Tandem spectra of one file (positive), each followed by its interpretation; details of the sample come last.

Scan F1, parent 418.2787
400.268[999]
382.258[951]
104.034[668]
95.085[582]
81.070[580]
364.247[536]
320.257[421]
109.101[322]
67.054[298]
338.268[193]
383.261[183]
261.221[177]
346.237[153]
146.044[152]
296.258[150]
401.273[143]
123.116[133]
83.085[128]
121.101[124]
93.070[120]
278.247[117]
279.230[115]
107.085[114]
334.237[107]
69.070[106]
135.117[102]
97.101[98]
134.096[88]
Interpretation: Ion C21H40NO7+, likely [M+H]+ of C21H39NO7; structure open. Observed at 311 s.
Fragment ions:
  67.054 C5H7+
  69.070 C5H9+
  81.070 C6H9+
  83.085 C6H11+
  93.070 C7H9+
  95.085 C7H11+
  97.101 C7H13+
  104.034 C3H6NO3+
  107.085 C8H11+
  109.101 C8H13+
  123.116 C9H15+
  134.096 C9H12N+
  135.117 C10H15+
  146.044 C5H8NO4+
  261.221 C18H29O+ (C3H11NO6 lost)
  278.247 C18H32NO+ (C3H8O6 lost)
  279.230 C18H31O2+ (C3H9NO5 lost)
  296.258 C18H34NO2+ (C3H6O5 lost)
  320.257 C20H34NO2+ (CH6O5 lost)
  334.237 C20H32NO3+ (CH8O4 lost)
  338.268 C20H36NO3+ (CH4O4 lost)
  346.237 C21H32NO3+ (H8O4 lost)
  364.247 C21H34NO4+ (3 H2O lost)
  382.258 C21H36NO5+ (2 H2O lost)
  400.268 C21H38NO6+ (H2O lost)
Chance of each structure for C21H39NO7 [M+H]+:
  Sphingofungin E, CCCCCCC(=O)CCCCCCC=CC(O)C(O)C(O)C(N)(CO)C(=O)O, p=20%
  none of these, p=80%

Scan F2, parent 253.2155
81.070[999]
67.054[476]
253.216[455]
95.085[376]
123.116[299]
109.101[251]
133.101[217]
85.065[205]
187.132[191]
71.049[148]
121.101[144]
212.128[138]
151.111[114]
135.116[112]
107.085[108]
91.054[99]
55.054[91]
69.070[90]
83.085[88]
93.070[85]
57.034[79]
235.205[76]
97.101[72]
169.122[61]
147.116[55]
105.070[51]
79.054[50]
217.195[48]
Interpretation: Ion formula C16H29O2+; adduct and structure open. Observed at 328 s.
Fragment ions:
  55.054 C4H7+ (C12H22O2 lost)
  57.034 C3H5O+ (C13H24O lost)
  67.054 C5H7+ (C11H22O2 lost)
  69.070 C5H9+ (C11H20O2 lost)
  71.049 C4H7O+ (C12H22O lost)
  79.054 C6H7+ (C10H22O2 lost)
  81.070 C6H9+ (C10H20O2 lost)
  83.085 C6H11+ (C10H18O2 lost)
  85.065 C5H9O+ (C11H20O lost)
  91.054 C7H7+ (C9H22O2 lost)
  93.070 C7H9+ (C9H20O2 lost)
  95.085 C7H11+ (C9H18O2 lost)
  97.101 C7H13+ (C9H16O2 lost)
  105.070 C8H9+ (C8H20O2 lost)
  107.085 C8H11+ (C8H18O2 lost)
  109.101 C8H13+ (C8H16O2 lost)
  123.116 C9H15+ (C7H14O2 lost)
  133.101 C10H13+ (C6H16O2 lost)
  135.116 C10H15+ (C6H14O2 lost)
  151.111 C10H15O+ (C6H14O lost)
  169.122 C10H17O2+ (C6H12 lost)
  217.195 C16H25+ (2 H2O lost)
  235.205 C16H27O+ (H2O lost)
  253.216 C16H29O2+ precursor

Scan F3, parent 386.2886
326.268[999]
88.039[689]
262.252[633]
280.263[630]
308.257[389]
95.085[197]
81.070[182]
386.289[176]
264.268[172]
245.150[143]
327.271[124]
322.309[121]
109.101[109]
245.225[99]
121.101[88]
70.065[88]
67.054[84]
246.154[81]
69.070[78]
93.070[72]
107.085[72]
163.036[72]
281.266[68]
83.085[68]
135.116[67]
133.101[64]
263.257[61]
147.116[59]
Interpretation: Ion C21H40NO5+, likely [M+H]+ of C21H39NO5; structure open. Observed at 330 s.
Fragment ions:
  67.054 C5H7+
  69.070 C5H9+
  70.065 C4H8N+
  81.070 C6H9+
  83.085 C6H11+
  88.039 C3H6NO2+
  93.070 C7H9+
  95.085 C7H11+
  107.085 C8H11+
  109.101 C8H13+
  133.101 C10H13+
  135.116 C10H15+
  147.116 C11H15+
  245.225 C18H29+ (C3H11NO5 lost)
  262.252 C18H32N+ (C3H8O5 lost)
  264.268 C18H34N+ (C3H6O5 lost)
  280.263 C18H34NO+ (C3H6O4 lost)
  308.257 C19H34NO2+ (C2H6O3 lost)
  326.268 C19H36NO3+ (C2H4O2 lost)
  386.289 C21H40NO5+ precursor

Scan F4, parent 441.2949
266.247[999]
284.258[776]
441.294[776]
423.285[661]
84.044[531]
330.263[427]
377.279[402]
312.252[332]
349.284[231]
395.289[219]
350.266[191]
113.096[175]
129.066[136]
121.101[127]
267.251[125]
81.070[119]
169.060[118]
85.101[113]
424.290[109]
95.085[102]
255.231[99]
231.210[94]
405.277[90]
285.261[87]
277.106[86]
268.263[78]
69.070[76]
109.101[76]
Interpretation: Ion C23H41N2O6+, likely [M+H]+ of C23H40N2O6; structure open. Class: Carboxylic acids and derivatives. Observed at 330 s.
Fragment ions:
  69.070 C5H9+
  81.070 C6H9+
  84.044 C4H6NO+
  85.101 C6H13+
  95.085 C7H11+
  109.101 C8H13+
  113.096 C7H13O+
  129.066 C5H9N2O2+
  169.060 C7H9N2O3+
  231.210 C17H27+
  255.231 C16H31O2+ (C7H10N2O4 lost)
  266.247 C17H32NO+ (C6H9NO5 lost)
  268.263 C17H34NO+ (C6H7NO5 lost)
  284.258 C17H34NO2+ (C6H7NO4 lost)
  312.252 C18H34NO3+ (C5H7NO3 lost)
  330.263 C18H36NO4+ (C5H5NO2 lost)
  349.284 C21H37N2O2+ (C2H4O4 lost)
  377.279 C22H37N2O3+ (CH2O2 + H2O lost)
  395.289 C22H39N2O4+ (CH2O2 lost)
  423.285 C23H39N2O5+ (H2O lost)
  441.294 C23H41N2O6+ precursor

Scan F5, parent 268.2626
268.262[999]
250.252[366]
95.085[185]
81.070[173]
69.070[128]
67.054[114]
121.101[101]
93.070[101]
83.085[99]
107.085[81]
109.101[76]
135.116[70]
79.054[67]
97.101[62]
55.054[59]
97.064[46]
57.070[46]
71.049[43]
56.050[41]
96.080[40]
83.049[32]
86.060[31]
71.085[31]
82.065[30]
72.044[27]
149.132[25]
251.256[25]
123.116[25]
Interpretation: Ion formula C17H34NO+; adduct and structure open. Observed at 333 s.
Fragment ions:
  55.054 C4H7+
  56.050 C3H6N+
  57.070 C4H9+
  67.054 C5H7+
  69.070 C5H9+ (C12H25NO lost)
  71.049 C4H7O+ (C13H27N lost)
  71.085 C5H11+ (C12H23NO lost)
  72.044 C3H6NO+ (C14H28 lost)
  79.054 C6H7+ (C11H27NO lost)
  81.070 C6H9+ (C11H25NO lost)
  82.065 C5H8N+ (C12H26O lost)
  83.049 C5H7O+ (C12H27N lost)
  83.085 C6H11+ (C11H23NO lost)
  86.060 C4H8NO+ (C13H26 lost)
  93.070 C7H9+ (C10H25NO lost)
  95.085 C7H11+ (C10H23NO lost)
  96.080 C6H10N+ (C11H24O lost)
  97.064 C6H9O+ (C11H25N lost)
  97.101 C7H13+ (C10H21NO lost)
  107.085 C8H11+ (C9H23NO lost)
  109.101 C8H13+ (C9H21NO lost)
  123.116 C9H15+ (C8H19NO lost)
  135.116 C10H15+ (C7H19NO lost)
  250.252 C17H32N+ (H2O lost)
  268.262 C17H34NO+ precursor

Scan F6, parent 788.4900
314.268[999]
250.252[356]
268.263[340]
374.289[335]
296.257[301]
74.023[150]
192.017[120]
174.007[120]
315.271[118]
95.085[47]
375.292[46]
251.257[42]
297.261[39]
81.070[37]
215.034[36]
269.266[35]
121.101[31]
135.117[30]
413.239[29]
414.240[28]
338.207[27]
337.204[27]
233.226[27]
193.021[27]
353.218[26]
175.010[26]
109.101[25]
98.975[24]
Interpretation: No annotation. Observed at 334 s.

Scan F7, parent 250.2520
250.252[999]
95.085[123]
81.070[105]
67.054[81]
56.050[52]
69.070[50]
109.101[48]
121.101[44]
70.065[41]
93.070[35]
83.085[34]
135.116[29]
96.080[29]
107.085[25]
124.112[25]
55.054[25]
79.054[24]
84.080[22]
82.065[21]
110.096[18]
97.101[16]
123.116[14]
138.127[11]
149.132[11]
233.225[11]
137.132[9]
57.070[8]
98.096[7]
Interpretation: Ion formula C17H32N+; adduct and structure open. Co-elutes with F5, which gives this ion as a fragment: possibly formed in the source. Observed at 334 s.
Fragment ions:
  55.054 C4H7+ (C13H25N lost)
  56.050 C3H6N+ (C14H26 lost)
  57.070 C4H9+ (C13H23N lost)
  67.054 C5H7+ (C12H25N lost)
  69.070 C5H9+ (C12H23N lost)
  70.065 C4H8N+ (C13H24 lost)
  79.054 C6H7+ (C11H25N lost)
  81.070 C6H9+ (C11H23N lost)
  82.065 C5H8N+ (C12H24 lost)
  83.085 C6H11+ (C11H21N lost)
  84.080 C5H10N+ (C12H22 lost)
  93.070 C7H9+ (C10H23N lost)
  95.085 C7H11+ (C10H21N lost)
  96.080 C6H10N+ (C11H22 lost)
  97.101 C7H13+ (C10H19N lost)
  98.096 C6H12N+ (C11H20 lost)
  107.085 C8H11+ (C9H21N lost)
  109.101 C8H13+ (C9H19N lost)
  110.096 C7H12N+ (C10H20 lost)
  123.116 C9H15+ (C8H17N lost)
  124.112 C8H14N+ (C9H18 lost)
  135.116 C10H15+ (C7H17N lost)
  137.132 C10H17+ (C7H15N lost)
  138.127 C9H16N+ (C8H16 lost)
  149.132 C11H17+ (C6H15N lost)
  233.225 C17H29+ (NH3 lost)
  250.252 C17H32N+ precursor

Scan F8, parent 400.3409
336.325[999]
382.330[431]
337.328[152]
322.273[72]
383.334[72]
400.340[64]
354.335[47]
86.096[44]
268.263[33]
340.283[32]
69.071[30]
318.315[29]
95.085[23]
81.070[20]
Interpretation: Ion formula C23H46NO4+; adduct and structure open. Class: Carboxylic acids and derivatives. Observed at 336 s.
Fragment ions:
  86.096 C5H12N+
  322.273 C20H36NO2+ (C3H10O2 lost)
  336.325 C22H42NO+ (CH2O2 + H2O lost)
  354.335 C22H44NO2+ (CH2O2 lost)
  382.330 C23H44NO3+ (H2O lost)
  400.340 C23H46NO4+ precursor

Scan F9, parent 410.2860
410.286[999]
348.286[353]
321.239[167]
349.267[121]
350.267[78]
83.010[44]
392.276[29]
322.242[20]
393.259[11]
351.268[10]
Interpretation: Ion C21H41NNaO5+, likely [M+Na]+ of C21H41NO5; structure open. Observed at 339 s.
Fragment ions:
  83.010 C2H4NaO2+
  321.239 C18H34NaO3+ (C3H7NO2 lost)
  348.286 C20H39NNaO2+ (CH2O3 lost)
  350.267 C19H37NNaO3+ (C2H4O2 lost)
  392.276 C21H39NNaO4+ (H2O lost)
  410.286 C21H41NNaO5+ precursor
Chance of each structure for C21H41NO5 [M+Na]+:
  Mycestericin F, CCCCCCC(=O)CCCCCCCCCCC(O)C(N)(CO)C(=O)O, p=10%
  CC1NC(CCC(CCCO)CCCCCCC(O)CC(=O)O)CCC1O, p=7%
  CCCCCCC(O)CCCCCCC=CCC(O)C(O)C(C)(N)C(=O)O (in silico), p=3%
  none of these, p=80%

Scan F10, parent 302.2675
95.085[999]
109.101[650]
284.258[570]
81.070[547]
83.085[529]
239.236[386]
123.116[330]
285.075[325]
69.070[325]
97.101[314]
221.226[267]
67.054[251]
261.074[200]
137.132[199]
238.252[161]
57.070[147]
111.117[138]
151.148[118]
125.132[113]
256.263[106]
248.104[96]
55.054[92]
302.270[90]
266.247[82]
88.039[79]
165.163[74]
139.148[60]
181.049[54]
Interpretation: Ion formula C17H36NO3+; adduct and structure open. Observed at 342 s.
Fragment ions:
  55.054 C4H7+
  57.070 C4H9+
  67.054 C5H7+
  69.070 C5H9+
  81.070 C6H9+
  83.085 C6H11+
  95.085 C7H11+
  97.101 C7H13+
  109.101 C8H13+ (C9H23NO3 lost)
  111.117 C8H15+ (C9H21NO3 lost)
  123.116 C9H15+ (C8H21NO3 lost)
  125.132 C9H17+ (C8H19NO3 lost)
  137.132 C10H17+ (C7H19NO3 lost)
  139.148 C10H19+ (C7H17NO3 lost)
  151.148 C11H19+ (C6H17NO3 lost)
  165.163 C12H21+ (C5H15NO3 lost)
  221.226 C16H29+ (CH7NO3 lost)
  238.252 C16H32N+ (CH2O2 + H2O lost)
  239.236 C16H31O+ (CH5NO2 lost)
  256.263 C16H34NO+ (CH2O2 lost)
  266.247 C17H32NO+ (2 H2O lost)
  284.258 C17H34NO2+ (H2O lost)
  302.270 C17H36NO3+ precursor

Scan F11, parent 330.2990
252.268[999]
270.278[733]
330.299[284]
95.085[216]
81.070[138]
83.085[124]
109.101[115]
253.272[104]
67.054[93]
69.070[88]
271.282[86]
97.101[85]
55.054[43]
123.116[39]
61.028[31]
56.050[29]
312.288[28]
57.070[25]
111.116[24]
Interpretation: Ion formula C19H40NO3+; adduct and structure open. Observed at 345 s.
Fragment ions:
  55.054 C4H7+
  67.054 C5H7+
  69.070 C5H9+
  81.070 C6H9+
  83.085 C6H11+
  95.085 C7H11+
  97.101 C7H13+
  109.101 C8H13+
  252.268 C17H34N+ (C2H6O3 lost)
  270.278 C17H36NO+ (C2H4O2 lost)
  330.299 C19H40NO3+ precursor

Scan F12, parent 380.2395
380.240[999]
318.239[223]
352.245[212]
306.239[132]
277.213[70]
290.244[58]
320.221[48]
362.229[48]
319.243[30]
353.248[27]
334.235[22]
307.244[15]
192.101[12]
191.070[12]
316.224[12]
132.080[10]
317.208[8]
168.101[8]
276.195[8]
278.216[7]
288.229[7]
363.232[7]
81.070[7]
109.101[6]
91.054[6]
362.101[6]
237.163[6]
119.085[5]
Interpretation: Ion C19H35NNaO5+, likely [M+Na]+ of C19H35NO5; structure open. Observed at 346 s.
Fragment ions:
  132.080 C9H10N+
  191.070 C11H11O3+ (C8H24NNaO2 lost)
  192.101 C11H14NO2+ (C8H21NaO3 lost)
  277.213 C16H30NaO2+ (C3H5NO3 lost)
  290.244 C17H33NNaO+ (C2H2O4 lost)
  306.239 C17H33NNaO2+ (C2H2O3 lost)
  316.224 C18H31NNaO2+ (CH2O2 + H2O lost)
  318.239 C18H33NNaO2+ (CH2O3 lost)
  320.221 C19H30NO3+ (H5NaO2 lost)
  334.235 C18H33NNaO3+ (CH2O2 lost)
  352.245 C18H35NNaO4+ (CO lost)
  362.229 C19H33NNaO4+ (H2O lost)
  380.240 C19H35NNaO5+ precursor

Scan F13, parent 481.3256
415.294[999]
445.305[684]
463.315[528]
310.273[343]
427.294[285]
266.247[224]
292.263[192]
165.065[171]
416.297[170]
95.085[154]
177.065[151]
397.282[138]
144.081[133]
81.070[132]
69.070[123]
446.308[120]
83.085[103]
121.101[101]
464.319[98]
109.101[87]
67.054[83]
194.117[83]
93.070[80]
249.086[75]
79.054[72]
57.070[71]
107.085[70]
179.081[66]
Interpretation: Formula only (level 4): C26H44N2O6, [M+H]+. Observed at 349 s.
Fragment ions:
  57.070 C4H9+
  67.054 C5H7+
  69.070 C5H9+
  79.054 C6H7+
  81.070 C6H9+
  83.085 C6H11+
  93.070 C7H9+
  95.085 C7H11+
  107.085 C8H11+
  109.101 C8H13+
  144.081 C10H10N+
  165.065 C8H9N2O2+
  177.065 C9H9N2O2+
  179.081 C9H11N2O2+
  194.117 C11H16NO2+
  249.086 C12H13N2O4+
  266.247 C17H32NO+
  292.263 C19H34NO+ (C7H11NO5 lost)
  310.273 C19H36NO2+ (C7H9NO4 lost)
  397.282 C22H39NO5+•
  415.294 C25H39N2O3+ (CH6O3 lost)
  427.294 C26H39N2O3+ (3 H2O lost)
  445.305 C26H41N2O4+ (2 H2O lost)
  463.315 C26H43N2O5+ (H2O lost)

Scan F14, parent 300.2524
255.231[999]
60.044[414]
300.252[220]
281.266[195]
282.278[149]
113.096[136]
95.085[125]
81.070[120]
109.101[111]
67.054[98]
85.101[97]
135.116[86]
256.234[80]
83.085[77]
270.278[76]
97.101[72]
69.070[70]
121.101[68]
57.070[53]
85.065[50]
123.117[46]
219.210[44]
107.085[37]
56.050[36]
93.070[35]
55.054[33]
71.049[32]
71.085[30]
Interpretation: Ion formula C17H34NO3+; adduct and structure open. Observed at 352 s.
Fragment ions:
  57.070 C4H9+
  60.044 C2H6NO+
  67.054 C5H7+
  69.070 C5H9+
  81.070 C6H9+
  83.085 C6H11+
  85.065 C5H9O+
  85.101 C6H13+
  95.085 C7H11+
  97.101 C7H13+
  109.101 C8H13+ (C9H21NO3 lost)
  113.096 C7H13O+ (C10H21NO2 lost)
  123.117 C9H15+ (C8H19NO3 lost)
  135.116 C10H15+ (C7H19NO3 lost)
  219.210 C16H27+ (CH7NO3 lost)
  255.231 C16H31O2+ (CH3NO lost)
  300.252 C17H34NO3+ precursor

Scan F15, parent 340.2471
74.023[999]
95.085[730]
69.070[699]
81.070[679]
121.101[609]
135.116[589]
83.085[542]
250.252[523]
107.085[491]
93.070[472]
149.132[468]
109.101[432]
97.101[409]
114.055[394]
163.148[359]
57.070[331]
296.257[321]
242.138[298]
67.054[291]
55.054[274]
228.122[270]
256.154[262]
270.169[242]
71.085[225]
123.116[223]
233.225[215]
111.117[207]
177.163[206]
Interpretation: Ion formula C19H34NO4+; adduct and structure open. Observed at 360 s.
Fragment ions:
  55.054 C4H7+
  57.070 C4H9+
  67.054 C5H7+
  69.070 C5H9+
  71.085 C5H11+
  74.023 C2H4NO2+
  81.070 C6H9+
  83.085 C6H11+
  93.070 C7H9+
  95.085 C7H11+
  97.101 C7H13+
  107.085 C8H11+
  109.101 C8H13+
  111.117 C8H15+
  114.055 C5H8NO2+
  123.116 C9H15+
  135.116 C10H15+
  149.132 C11H17+ (C8H17NO4 lost)
  163.148 C12H19+ (C7H15NO4 lost)
  177.163 C13H21+ (C6H13NO4 lost)
  228.122 C11H18NO4+ (C8H16 lost)
  233.225 C17H29+ (C2H5NO4 lost)
  242.138 C12H20NO4+ (C7H14 lost)
  250.252 C17H32N+ (C2H2O4 lost)
  256.154 C13H22NO4+ (C6H12 lost)
  270.169 C14H24NO4+ (C5H10 lost)
  296.257 C18H34NO2+ (CO2 lost)

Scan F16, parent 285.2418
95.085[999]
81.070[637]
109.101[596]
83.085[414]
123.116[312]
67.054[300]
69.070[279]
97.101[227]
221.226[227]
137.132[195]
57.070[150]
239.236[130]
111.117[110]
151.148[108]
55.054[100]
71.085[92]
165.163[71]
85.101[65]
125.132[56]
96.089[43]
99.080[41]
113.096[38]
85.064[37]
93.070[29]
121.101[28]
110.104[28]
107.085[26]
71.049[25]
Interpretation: Ion formula C17H33O3+; adduct and structure open. Observed at 360 s.
Fragment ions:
  55.054 C4H7+
  57.070 C4H9+
  67.054 C5H7+
  69.070 C5H9+
  71.085 C5H11+
  81.070 C6H9+
  83.085 C6H11+
  85.101 C6H13+
  95.085 C7H11+ (C10H22O3 lost)
  97.101 C7H13+ (C10H20O3 lost)
  99.080 C6H11O+ (C11H22O2 lost)
  109.101 C8H13+ (C9H20O3 lost)
  111.117 C8H15+ (C9H18O3 lost)
  123.116 C9H15+ (C8H18O3 lost)
  125.132 C9H17+ (C8H16O3 lost)
  137.132 C10H17+ (C7H16O3 lost)
  151.148 C11H19+ (C6H14O3 lost)
  165.163 C12H21+ (C5H12O3 lost)
  221.226 C16H29+ (CH2O2 + H2O lost)
  239.236 C16H31O+ (CH2O2 lost)

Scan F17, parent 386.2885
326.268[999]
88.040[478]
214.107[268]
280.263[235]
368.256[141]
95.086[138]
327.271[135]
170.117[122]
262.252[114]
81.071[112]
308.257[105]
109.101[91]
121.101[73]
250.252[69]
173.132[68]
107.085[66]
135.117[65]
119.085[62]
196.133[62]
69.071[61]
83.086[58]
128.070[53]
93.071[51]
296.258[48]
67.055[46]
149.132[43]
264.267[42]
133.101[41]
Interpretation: Ion C21H40NO5+, likely [M+H]+ of C21H39NO5; structure open. Observed at 370 s.
Fragment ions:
  107.085 C8H11+
  109.101 C8H13+
  119.085 C9H11+
  128.070 C6H10NO2+
  133.101 C10H13+
  135.117 C10H15+
  149.132 C11H17+
  170.117 C9H16NO2+
  173.132 C13H17+
  196.133 C11H18NO2+ (C10H22O3 lost)
  214.107 C10H16NO4+ (C11H24O lost)
  250.252 C17H32N+ (C4H8O5 lost)
  262.252 C18H32N+ (C3H8O5 lost)
  264.267 C18H34N+ (C3H6O5 lost)
  280.263 C18H34NO+ (C3H6O4 lost)
  296.258 C18H34NO2+ (C3H6O3 lost)
  308.257 C19H34NO2+ (C2H6O3 lost)
  326.268 C19H36NO3+ (C2H4O2 lost)
  368.256 C21H36O5+•

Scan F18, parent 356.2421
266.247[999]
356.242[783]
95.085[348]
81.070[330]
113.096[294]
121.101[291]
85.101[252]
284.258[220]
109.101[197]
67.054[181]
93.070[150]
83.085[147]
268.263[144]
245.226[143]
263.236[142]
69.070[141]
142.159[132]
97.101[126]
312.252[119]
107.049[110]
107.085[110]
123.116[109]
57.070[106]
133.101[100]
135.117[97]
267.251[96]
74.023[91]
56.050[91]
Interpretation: Ion C19H34NO5+, likely [M+H]+ of C19H33NO5; structure open. Observed at 372 s.
Fragment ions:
  56.050 C3H6N+
  57.070 C4H9+
  67.054 C5H7+
  69.070 C5H9+
  74.023 C2H4NO2+
  81.070 C6H9+
  83.085 C6H11+
  85.101 C6H13+
  93.070 C7H9+
  95.085 C7H11+
  97.101 C7H13+
  107.049 C7H7O+
  107.085 C8H11+
  109.101 C8H13+
  113.096 C7H13O+
  123.116 C9H15+
  133.101 C10H13+
  135.117 C10H15+
  142.159 C9H20N+
  245.226 C18H29+ (CH5NO5 lost)
  263.236 C18H31O+ (CH3NO4 lost)
  266.247 C17H32NO+ (C2H2O4 lost)
  268.263 C17H34NO+ (C2O4 lost)
  284.258 C17H34NO2+ (C2O3 lost)
  312.252 C18H34NO3+ (CO2 lost)
  356.242 C19H34NO5+ precursor

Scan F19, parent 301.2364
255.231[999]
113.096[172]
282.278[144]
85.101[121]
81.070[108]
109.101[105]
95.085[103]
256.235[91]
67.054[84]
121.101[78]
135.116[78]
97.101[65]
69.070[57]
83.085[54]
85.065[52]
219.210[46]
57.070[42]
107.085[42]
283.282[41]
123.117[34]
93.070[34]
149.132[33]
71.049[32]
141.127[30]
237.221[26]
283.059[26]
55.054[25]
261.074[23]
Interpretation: Ion C17H33O4+, likely [M+H]+ of C17H32O4; structure open. Observed at 373 s.
Fragment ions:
  57.070 C4H9+
  67.054 C5H7+
  69.070 C5H9+
  81.070 C6H9+
  83.085 C6H11+
  85.065 C5H9O+
  85.101 C6H13+
  95.085 C7H11+
  97.101 C7H13+
  107.085 C8H11+ (C9H22O4 lost)
  109.101 C8H13+ (C9H20O4 lost)
  113.096 C7H13O+ (C10H20O3 lost)
  135.116 C10H15+ (C7H18O4 lost)
  219.210 C16H27+ (CH6O4 lost)
  255.231 C16H31O2+ (CH2O2 lost)

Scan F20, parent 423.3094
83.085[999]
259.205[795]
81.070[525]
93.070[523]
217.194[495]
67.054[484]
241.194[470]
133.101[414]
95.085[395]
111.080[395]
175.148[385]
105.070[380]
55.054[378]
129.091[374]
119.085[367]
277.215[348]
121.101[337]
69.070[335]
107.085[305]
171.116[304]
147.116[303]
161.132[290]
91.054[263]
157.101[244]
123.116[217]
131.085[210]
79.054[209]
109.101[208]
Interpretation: Ion C25H43O5+, likely [M+H]+ of C25H42O5; structure open. Observed at 376 s.
Fragment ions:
  55.054 C4H7+
  67.054 C5H7+
  69.070 C5H9+
  79.054 C6H7+
  81.070 C6H9+
  83.085 C6H11+
  91.054 C7H7+
  93.070 C7H9+
  95.085 C7H11+
  105.070 C8H9+
  107.085 C8H11+
  109.101 C8H13+
  111.080 C7H11O+
  119.085 C9H11+
  123.116 C9H15+
  129.091 C7H13O2+
  131.085 C10H11+
  133.101 C10H13+
  147.116 C11H15+
  157.101 C12H13+
  161.132 C12H17+
  171.116 C13H15+
  175.148 C13H19+
  217.194 C16H25+
  259.205 C18H27O+ (C7H16O4 lost)
  277.215 C18H29O2+ (C7H14O3 lost)

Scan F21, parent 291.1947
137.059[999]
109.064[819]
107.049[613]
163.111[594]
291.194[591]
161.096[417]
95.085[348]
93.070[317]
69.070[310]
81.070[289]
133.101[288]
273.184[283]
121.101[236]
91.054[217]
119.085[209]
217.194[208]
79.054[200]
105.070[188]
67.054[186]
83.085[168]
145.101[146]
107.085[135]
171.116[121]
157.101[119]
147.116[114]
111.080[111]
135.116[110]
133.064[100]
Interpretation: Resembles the [M+H]+ spectrum of Normethandrone (CC1(O)CCC2C3CCC4=CC(=O)CCC4C3CCC21C, m/z 289.2162); the precursor differs by +O -CH2. (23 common, 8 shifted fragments) That gives C18H26O3 ([M+H]+). The scaffold is a hypothesis. Observed at 381 s.
Fragment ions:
  67.054 C5H7+
  69.070 C5H9+
  79.054 C6H7+
  81.070 C6H9+
  91.054 C7H7+
  93.070 C7H9+ (C11H18O3 lost)
  95.085 C7H11+ (C11H16O3 lost)
  105.070 C8H9+ (C10H18O3 lost)
  107.049 C7H7O+ (C11H20O2 lost)
  107.085 C8H11+ (C10H16O3 lost)
  109.064 C7H9O+ (C11H18O2 lost)
  111.080 C7H11O+ (C11H16O2 lost)
  119.085 C9H11+ (C9H16O3 lost)
  133.064 C9H9O+ (C9H18O2 lost)
  133.101 C10H13+ (C8H14O3 lost)
  135.116 C10H15+ (C8H12O3 lost)
  137.059 C8H9O2+ (C10H18O lost)
  145.101 C11H13+ (C7H14O3 lost)
  147.116 C11H15+ (C7H12O3 lost)
  157.101 C12H13+ (C6H14O3 lost)
  161.096 C11H13O+ (C7H14O2 lost)
  163.111 C11H15O+ (C7H12O2 lost)
  171.116 C13H15+ (C5H12O3 lost)
  273.184 C18H25O2+ (H2O lost)
  291.194 C18H27O3+ precursor

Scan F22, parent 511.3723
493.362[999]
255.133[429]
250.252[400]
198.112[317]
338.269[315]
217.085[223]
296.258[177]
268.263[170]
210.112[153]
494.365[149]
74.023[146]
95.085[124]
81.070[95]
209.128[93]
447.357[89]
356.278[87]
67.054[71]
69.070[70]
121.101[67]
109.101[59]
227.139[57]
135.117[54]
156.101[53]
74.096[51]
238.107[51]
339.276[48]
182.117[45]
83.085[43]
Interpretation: Ion C28H51N2O6+, likely [M+H]+ of C28H50N2O6; structure open. Observed at 382 s.
Fragment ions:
  67.054 C5H7+
  69.070 C5H9+
  74.023 C2H4NO2+
  74.096 C4H12N+
  81.070 C6H9+
  83.085 C6H11+
  95.085 C7H11+
  109.101 C8H13+
  135.117 C10H15+
  156.101 C8H14NO2+
  182.117 C10H16NO2+
  198.112 C10H16NO3+
  209.128 C11H17N2O2+
  210.112 C11H16NO3+
  217.085 C13H13O3+
  227.139 C11H19N2O3+
  238.107 C12H16NO4+
  250.252 C17H32N+
  255.133 C12H19N2O4+
  268.263 C17H34NO+
  296.258 C18H34NO2+
  338.269 C20H36NO3+ (C8H15NO3 lost)
  356.278 C20H38NO4+ (C8H13NO2 lost)
  447.357 C27H47N2O3+ (CH2O2 + H2O lost)
  493.362 C28H49N2O5+ (H2O lost)

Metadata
Organism or sample type: Alternaria
MS platform: Q Exactive
Extract: ethyl acetate
Material: fungal culture extract
Time: 3 weeks
Method: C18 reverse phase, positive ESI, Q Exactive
Title: Chemical and Genetic Fungal Diversity
